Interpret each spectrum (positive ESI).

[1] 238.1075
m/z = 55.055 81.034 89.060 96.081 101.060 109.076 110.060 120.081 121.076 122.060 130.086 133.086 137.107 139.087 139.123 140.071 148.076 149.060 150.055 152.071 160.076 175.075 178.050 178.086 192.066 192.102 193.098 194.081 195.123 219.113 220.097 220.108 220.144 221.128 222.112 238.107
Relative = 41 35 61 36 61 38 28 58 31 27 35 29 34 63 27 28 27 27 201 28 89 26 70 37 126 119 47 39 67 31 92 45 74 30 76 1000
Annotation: C12H16NO4+; most likely C12H15NO4 as [M+H]+. No structure assigned. tR 0.6 min.
Peak assignments: 55.055 C4H7+; 81.034 C5H5O+; 89.060 C4H9O2+; 96.081 C6H10N+; 101.060 C5H9O2+; 110.060 C6H8NO+; 120.081 C8H10N+; 122.060 C7H8NO+; 130.086 C6H12NO2+; 133.086 C6H13O3+; 140.071 C7H10NO2+; 148.076 C9H10NO+; 149.060 C9H9O2+; 150.055 C8H8NO2+; 152.071 C8H10NO2+; 160.076 C10H10NO+; 175.075 C11H11O2+; 178.050 C9H8NO3+; 178.086 C10H12NO2+; 192.066 C10H10NO3+; 192.102 C11H14NO2+; 194.081 C10H12NO3+; 220.097 C12H14NO3+; 238.107 C12H16NO4+ precursor

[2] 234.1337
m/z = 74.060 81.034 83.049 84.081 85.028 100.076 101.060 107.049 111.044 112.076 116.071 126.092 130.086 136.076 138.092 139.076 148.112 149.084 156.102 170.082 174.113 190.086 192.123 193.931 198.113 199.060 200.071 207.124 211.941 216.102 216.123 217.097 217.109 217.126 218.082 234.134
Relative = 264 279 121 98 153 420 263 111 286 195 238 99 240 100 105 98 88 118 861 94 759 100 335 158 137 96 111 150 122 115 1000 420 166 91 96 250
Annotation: C10H20NO5+; most likely C10H19NO5 as [M+H]+. No structure assigned. tR 0.6 min.
Peak assignments: 74.060 C3H8NO+; 81.034 C5H5O+; 83.049 C5H7O+; 84.081 C5H10N+; 85.028 C4H5O2+; 100.076 C5H10NO+; 101.060 C5H9O2+; 107.049 C7H7O+; 111.044 C6H7O2+; 112.076 C6H10NO+; 116.071 C5H10NO2+; 126.092 C7H12NO+; 130.086 C6H12NO2+; 136.076 C8H10NO+; 138.092 C8H12NO+; 139.076 C8H11O2+; 149.084 C9H11NO+•; 156.102 C8H14NO2+; 170.082 C8H12NO3+; 174.113 C8H16NO3+; 192.123 C8H18NO4+; 198.113 C10H16NO3+; 216.123 C10H18NO4+; 234.134 C10H20NO5+ precursor

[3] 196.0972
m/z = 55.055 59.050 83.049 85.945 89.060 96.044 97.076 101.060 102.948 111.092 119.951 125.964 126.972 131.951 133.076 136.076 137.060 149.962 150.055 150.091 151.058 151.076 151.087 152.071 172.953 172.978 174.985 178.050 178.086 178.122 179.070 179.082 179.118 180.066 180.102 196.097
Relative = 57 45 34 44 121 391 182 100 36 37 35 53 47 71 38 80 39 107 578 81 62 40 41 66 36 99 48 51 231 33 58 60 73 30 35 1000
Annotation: Ion formula C10H14NO3+; adduct and structure open. tR 0.6 min.
Peak assignments: 55.055 C4H7+; 59.050 C3H7O+; 83.049 C5H7O+; 89.060 C4H9O2+; 96.044 C5H6NO+; 101.060 C5H9O2+; 136.076 C8H10NO+; 137.060 C8H9O2+; 150.055 C8H8NO2+; 150.091 C9H12NO+; 151.076 C9H11O2+; 152.071 C8H10NO2+; 178.086 C10H12NO2+; 179.070 C10H11O3+; 180.066 C9H10NO3+; 196.097 C10H14NO3+ precursor

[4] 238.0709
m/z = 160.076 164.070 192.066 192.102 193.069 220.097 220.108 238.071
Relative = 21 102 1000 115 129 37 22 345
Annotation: C11H12NO5+; most likely C11H11NO5 as [M+H]+. No structure assigned. tR 0.7 min.
Peak assignments: 164.070 C9H10NO2+; 192.066 C10H10NO3+; 238.071 C11H12NO5+ precursor

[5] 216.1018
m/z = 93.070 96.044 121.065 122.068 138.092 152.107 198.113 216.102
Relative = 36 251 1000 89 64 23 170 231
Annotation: Best ion formula, uncertain: C13H14NO2+. tR 0.7 min.
Peak assignments: 96.044 C5H6NO+; 121.065 C8H9O+; 216.102 C13H14NO2+ precursor

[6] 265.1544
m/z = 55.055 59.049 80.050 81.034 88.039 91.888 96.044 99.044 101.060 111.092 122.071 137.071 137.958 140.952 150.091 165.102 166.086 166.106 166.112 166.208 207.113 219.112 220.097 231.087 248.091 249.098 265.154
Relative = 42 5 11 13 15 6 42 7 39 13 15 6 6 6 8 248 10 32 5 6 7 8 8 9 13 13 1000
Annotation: Ion formula C14H21N2O3+; adduct and structure open. tR 0.7 min.
Peak assignments: 55.055 C4H7+; 80.050 C5H6N+; 81.034 C5H5O+; 88.039 C3H6NO2+; 96.044 C5H6NO+; 101.060 C5H9O2+; 111.092 C6H11N2+; 165.102 C9H13N2O+; 166.086 C9H12NO2+; 265.154 C14H21N2O3+ precursor

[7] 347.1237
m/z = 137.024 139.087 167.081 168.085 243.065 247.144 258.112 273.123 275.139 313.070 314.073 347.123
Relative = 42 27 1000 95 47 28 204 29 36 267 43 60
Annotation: C17H19N2O6+; most likely C17H18N2O6 as [M+H]+. No structure assigned. tR 0.9 min.
Peak assignments: 137.024 C7H5O3+; 167.081 C8H11N2O2+; 243.065 C14H11O4+; 258.112 C15H16NO3+; 347.123 C17H19N2O6+ precursor

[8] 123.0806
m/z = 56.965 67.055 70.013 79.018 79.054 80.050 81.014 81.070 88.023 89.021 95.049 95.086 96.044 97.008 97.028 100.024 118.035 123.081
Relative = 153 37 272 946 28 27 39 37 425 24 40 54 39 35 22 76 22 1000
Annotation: C8H11O+; most likely C8H10O as [M+H]+. No structure assigned. tR 1.1 min.
Peak assignments: 79.018 C5H3O+; 95.049 C6H7O+; 95.086 C7H11+; 123.081 C8H11O+ precursor

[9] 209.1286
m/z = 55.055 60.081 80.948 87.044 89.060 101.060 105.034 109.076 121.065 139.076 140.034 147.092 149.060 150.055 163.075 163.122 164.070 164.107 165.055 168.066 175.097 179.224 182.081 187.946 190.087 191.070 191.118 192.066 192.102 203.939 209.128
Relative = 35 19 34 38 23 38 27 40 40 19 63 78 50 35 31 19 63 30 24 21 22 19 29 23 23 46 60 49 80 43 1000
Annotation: Ion formula C11H17N2O2+; adduct and structure open. tR 1.2 min.
Peak assignments: 55.055 C4H7+; 60.081 C3H10N+; 87.044 C4H7O2+; 101.060 C5H9O2+; 105.034 C7H5O+; 109.076 C6H9N2+; 121.065 C8H9O+; 139.076 C8H11O2+; 147.092 C9H11N2+; 149.060 C9H9O2+; 150.055 C8H8NO2+; 163.075 C10H11O2+; 163.122 C10H15N2+; 164.070 C9H10NO2+; 164.107 C10H14NO+; 191.118 C11H15N2O+; 192.102 C11H14NO2+; 209.128 C11H17N2O2+ precursor

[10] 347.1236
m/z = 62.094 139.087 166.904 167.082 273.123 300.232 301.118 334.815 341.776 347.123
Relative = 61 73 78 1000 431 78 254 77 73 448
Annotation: C17H19N2O6+; most likely C17H18N2O6 as [M+H]+. No structure assigned. tR 1.2 min.
Peak assignments: 139.087 C7H11N2O+; 167.082 C8H11N2O2+; 273.123 C15H17N2O3+; 301.118 C16H17N2O4+; 347.123 C17H19N2O6+ precursor

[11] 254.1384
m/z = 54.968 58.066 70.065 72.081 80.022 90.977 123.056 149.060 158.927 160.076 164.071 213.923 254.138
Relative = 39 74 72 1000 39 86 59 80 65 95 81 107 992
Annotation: Ion formula C13H20NO4+; adduct and structure open. tR 1.3 min.
Peak assignments: 58.066 C3H8N+; 70.065 C4H8N+; 72.081 C4H10N+; 149.060 C9H9O2+; 160.076 C10H10NO+; 164.071 C9H10NO2+; 254.138 C13H20NO4+ precursor
Structure candidates for C13H19NO4 [M+H]+, most likely first: 0.10 4-[2-(dimethylamino)ethoxy]-3,5-dimethoxybenzaldehyde, COc1cc(C=O)cc(OC)c1OCCN(C)C; 0.90 other

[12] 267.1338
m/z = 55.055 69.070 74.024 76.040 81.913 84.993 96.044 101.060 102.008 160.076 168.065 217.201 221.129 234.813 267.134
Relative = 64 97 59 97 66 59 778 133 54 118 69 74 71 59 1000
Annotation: C13H19N2O4+; most likely C13H18N2O4 as [M+H]+. No structure assigned. Likely class: Carboxylic acids and derivatives. tR 1.5 min.
Peak assignments: 55.055 C4H7+; 69.070 C5H9+; 74.024 C2H4NO2+; 76.040 C2H6NO2+; 96.044 C5H6NO+; 101.060 C5H9O2+; 160.076 C10H10NO+; 168.065 C8H10NO3+; 221.129 C12H17N2O2+; 267.134 C13H19N2O4+ precursor

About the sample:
Organism: Homo sapiens
Instrument: Q Exactive
Method: positive mode, Q Exactive
Clinical group: schizophrenia
Material: stool
Title: Schizophrenia and aging study
Accession: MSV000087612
